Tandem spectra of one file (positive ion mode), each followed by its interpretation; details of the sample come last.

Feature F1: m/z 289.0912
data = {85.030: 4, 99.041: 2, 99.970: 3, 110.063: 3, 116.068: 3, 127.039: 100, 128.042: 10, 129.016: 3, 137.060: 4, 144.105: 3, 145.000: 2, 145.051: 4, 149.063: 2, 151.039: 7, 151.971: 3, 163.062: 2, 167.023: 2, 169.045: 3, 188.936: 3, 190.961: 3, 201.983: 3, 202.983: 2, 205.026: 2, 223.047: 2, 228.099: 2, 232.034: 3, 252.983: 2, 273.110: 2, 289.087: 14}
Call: The ion is C12H17O8+. Elutes at 0.4 min.
Peak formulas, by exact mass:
- 127.039: C6H7O3+
- 151.039: C8H7O3+

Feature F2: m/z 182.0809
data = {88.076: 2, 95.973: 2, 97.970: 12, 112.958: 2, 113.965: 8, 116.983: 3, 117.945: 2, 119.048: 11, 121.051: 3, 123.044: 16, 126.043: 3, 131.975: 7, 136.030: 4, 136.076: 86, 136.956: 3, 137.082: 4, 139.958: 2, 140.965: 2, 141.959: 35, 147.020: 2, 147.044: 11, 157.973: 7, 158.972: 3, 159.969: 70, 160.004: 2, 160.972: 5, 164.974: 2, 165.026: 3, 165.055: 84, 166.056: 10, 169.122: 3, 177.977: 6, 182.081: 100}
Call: Tyrosine, NC(Cc1ccc(O)cc1)C(=O)O; C9H11NO3, [M+H]+. No standard was run. Elutes at 0.4 min.
Candidates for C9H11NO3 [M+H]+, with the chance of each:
- Tyrosine, NC(Cc1ccc(O)cc1)C(=O)O: 93%
- none of these: 7%
Peak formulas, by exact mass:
- 123.044: C7H7O2+
- 136.076: C8H10NO+ tyrosine immonium
- 147.044: C9H7O2+
- 165.055: C9H9O3+
- 182.081: C9H12NO3+ (precursor)

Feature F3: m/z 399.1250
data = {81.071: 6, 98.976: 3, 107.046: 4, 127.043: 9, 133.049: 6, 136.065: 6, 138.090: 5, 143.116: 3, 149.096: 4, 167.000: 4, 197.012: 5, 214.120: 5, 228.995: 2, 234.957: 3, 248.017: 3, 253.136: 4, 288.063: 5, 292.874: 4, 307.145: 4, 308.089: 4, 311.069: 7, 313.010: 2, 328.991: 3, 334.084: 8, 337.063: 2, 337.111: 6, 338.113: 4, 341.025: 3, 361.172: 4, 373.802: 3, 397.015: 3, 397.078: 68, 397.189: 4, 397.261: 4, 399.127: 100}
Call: No annotation. Elutes at 1.0 min.

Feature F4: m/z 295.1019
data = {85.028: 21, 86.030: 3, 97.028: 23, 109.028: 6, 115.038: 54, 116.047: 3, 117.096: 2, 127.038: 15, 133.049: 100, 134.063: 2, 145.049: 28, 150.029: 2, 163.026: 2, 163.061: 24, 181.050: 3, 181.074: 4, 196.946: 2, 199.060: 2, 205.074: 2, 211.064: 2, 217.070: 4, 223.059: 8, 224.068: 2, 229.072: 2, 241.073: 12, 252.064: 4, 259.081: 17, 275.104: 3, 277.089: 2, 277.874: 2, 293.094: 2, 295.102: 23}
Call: The ion is C11H19O9+. Elutes at 1.2 min.
Peak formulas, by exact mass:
- 85.028: C4H5O2+
- 97.028: C5H5O2+
- 109.028: C6H5O2+
- 115.038: C5H7O3+
- 127.038: C6H7O3+
- 133.049: C5H9O4+
- 145.049: C6H9O4+
- 223.059: C11H11O5+
- 259.081: C11H15O7+
- 295.102: C11H19O9+ (precursor)

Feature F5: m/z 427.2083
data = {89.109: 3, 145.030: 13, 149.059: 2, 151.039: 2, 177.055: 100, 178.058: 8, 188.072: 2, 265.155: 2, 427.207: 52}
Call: Likely formula C20H30N2O8 ([M+H]+, ion C20H31N2O8+). Elutes at 1.3 min.
Candidates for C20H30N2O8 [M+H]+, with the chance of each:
- COc1cc(C=CC(=O)NCCCCN)ccc1OC1OC(CO)C(O)C(O)C1O (in silico): 23%
- none of these: 77%
Peak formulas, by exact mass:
- 177.055: C10H9O3+
- 427.207: C20H31N2O8+ (precursor)

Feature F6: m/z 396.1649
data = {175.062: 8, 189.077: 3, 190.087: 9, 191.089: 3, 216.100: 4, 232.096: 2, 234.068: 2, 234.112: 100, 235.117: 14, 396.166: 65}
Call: Likely formula C19H25NO8 ([M+H]+, ion C19H26NO8+). Elutes at 1.3 min.
Candidates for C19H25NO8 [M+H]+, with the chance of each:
- CC(O)Cc1cc(=O)c2cc(OC3OC(CO)C(O)C(O)C3O)ccc2n1C (in silico): 12%
- none of these: 88%
Peak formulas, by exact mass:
- 190.087: C11H12NO2+
- 234.112: C13H16NO3+
- 396.166: C19H26NO8+ (precursor)

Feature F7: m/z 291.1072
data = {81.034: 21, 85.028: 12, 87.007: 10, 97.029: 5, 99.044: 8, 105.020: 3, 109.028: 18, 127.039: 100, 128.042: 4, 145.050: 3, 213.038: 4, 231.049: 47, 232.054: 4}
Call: The ion is C12H19O8+. Class: Organooxygen compounds. Elutes at 1.4 min.
Candidates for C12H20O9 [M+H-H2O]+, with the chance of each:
- CC(C)OC1OC(COC(=O)CC(=O)O)C(O)C(O)C1O (in silico): 18%
- none of these: 82%
Peak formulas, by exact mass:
- 81.034: C5H5O+
- 85.028: C4H5O2+
- 87.007: C3H3O3+
- 97.029: C5H5O2+
- 99.044: C5H7O2+
- 109.028: C6H5O2+
- 127.039: C6H7O3+
- 231.049: C9H11O7+

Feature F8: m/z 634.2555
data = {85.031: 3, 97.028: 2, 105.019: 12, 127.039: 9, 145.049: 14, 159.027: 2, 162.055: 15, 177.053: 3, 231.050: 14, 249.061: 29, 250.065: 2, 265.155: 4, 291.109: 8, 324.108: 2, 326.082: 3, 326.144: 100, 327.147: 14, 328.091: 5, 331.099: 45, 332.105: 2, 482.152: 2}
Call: Likely formula C12H20O9 ([2M+NH4]+, ion C24H44NO18+). Another ion of the same compound would help confirm this. Elutes at 1.4 min.
Peak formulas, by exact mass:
- 105.019: C3H5O4+
- 127.039: C6H7O3+
- 145.049: C6H9O4+
- 162.055: C9H8NO2+
- 231.050: C9H11O7+
- 326.144: C12H24NO9+

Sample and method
Source: Citrus sinensis
MS platform: maXis 4G
Preparation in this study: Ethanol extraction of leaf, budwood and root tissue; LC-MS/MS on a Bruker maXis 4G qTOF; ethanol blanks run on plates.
Material: Budwood
Disease rating: 1
Strain: Ruby Red scion
Setting: orchard grove
Health: Non-Survivor
Genotype: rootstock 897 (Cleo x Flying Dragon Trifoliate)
Extract: ethanol
Data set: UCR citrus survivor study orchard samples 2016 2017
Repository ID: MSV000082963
